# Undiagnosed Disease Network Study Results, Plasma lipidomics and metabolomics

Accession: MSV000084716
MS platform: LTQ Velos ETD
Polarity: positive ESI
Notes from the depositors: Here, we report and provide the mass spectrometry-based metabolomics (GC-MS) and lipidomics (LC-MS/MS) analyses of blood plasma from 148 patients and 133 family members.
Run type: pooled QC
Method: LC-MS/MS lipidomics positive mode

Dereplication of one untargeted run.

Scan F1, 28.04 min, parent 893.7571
  893.7601;999 <C56H102NaO6+ (precursor)>
  611.5029;110
  623.5035;90 <C39H68NaO4+>
  589.5215;87 <C38H69O4+>
  613.5184;74
  591.5373;72 <C38H71O4+>
  601.5211;65 <C39H69O4+>
  264.2694;62
  612.5065;30
  624.5063;30
Annotation: Likely formula C56H102O6 ([M+Na]+, ion C56H102NaO6+). Class: Glycerolipids.

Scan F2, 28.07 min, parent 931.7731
  931.7758;999 <C59H104NaO6+ (precursor)>
  649.5186;154
  647.5030;138 <C41H68NaO4+>
  627.5352;129
  605.5526;79 <C39H73O4+>
  650.5226;61
  625.5206;61
  648.5074;52
  628.5398;47
  675.5350;33 <C43H72NaO4+>
Annotation: Likely formula C59H104O6 ([M+Na]+, ion C59H104NaO6+). Class: Glycerolipids.

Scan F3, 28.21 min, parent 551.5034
  239.2368;999 <C16H31O+>
  221.2462;105
  123.0661;94 <C4H11O4+>
  137.1441;93
  165.1133;49 <C7H17O4+>
  125.1544;39
Annotation: The ion is C35H67O4+.

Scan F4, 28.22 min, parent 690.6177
  369.3530;999 <C27H45+>
  673.7792;216
  672.6348;52
  369.9881;28
Annotation: [M+NH4]+ of CE 20:4, C47H76O2 (rule-based lipid annotation).

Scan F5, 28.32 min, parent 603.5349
  603.5359;999 <C39H71O4+ (precursor)>
  95.0855;360 <C7H11+>
  109.1013;262 <C8H13+>
  135.1172;240 <C10H15+>
  265.2532;232 <C18H33O+>
  121.1014;216 <C9H13+>
  97.1012;187 <C7H13+>
  149.1329;131 <C11H17+>
  123.1171;128 <C9H15+>
  247.2427;118 <C18H31+>
Annotation: The ion is C39H71O4+. Class: Glycerolipids.

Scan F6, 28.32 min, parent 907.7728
  907.7767;999 <C57H104NaO6+ (precursor)>
  625.5187;199
  603.5371;173 <C39H71O4+>
  623.5040;103 <C39H68NaO4+>
  601.5215;81 <C39H69O4+>
  605.5524;81 <C39H73O4+>
  627.5339;81
  626.5233;70
  604.5406;65
  624.5070;39
Annotation: Likely formula C57H104O6 ([M+Na]+, ion C57H104NaO6+). Class: Glycerolipids.

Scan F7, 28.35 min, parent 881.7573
  881.7589;999 <C55H102NaO6+ (precursor)>
  577.5209;140 <C37H69O4+>
  625.5181;135 <C39H70NaO4+>
  599.5028;134
  603.5364;121
  597.4869;51 <C37H66NaO4+>
  626.5228;44
  575.5056;43 <C37H67O4+>
  578.5241;42
  579.5362;40
Annotation: Likely formula C55H102O6 ([M+Na]+, ion C55H102NaO6+). Class: Glycerolipids.

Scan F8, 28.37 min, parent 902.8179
  603.5360;999 <C39H71O4+>
  605.5519;528 <C39H73O4+>
  601.5206;490 <C39H69O4+>
  95.0855;170 <C7H11+>
  265.2532;153 <C18H33O+>
  109.1013;124 <C8H13+>
  135.1171;101 <C10H15+>
  121.1015;91 <C9H13+>
  629.5519;88 <C41H73O4+>
  247.2429;76 <C18H31+>
Annotation: Level 3: TG 54:3 | C57H104O6 | [M+NH4]+.
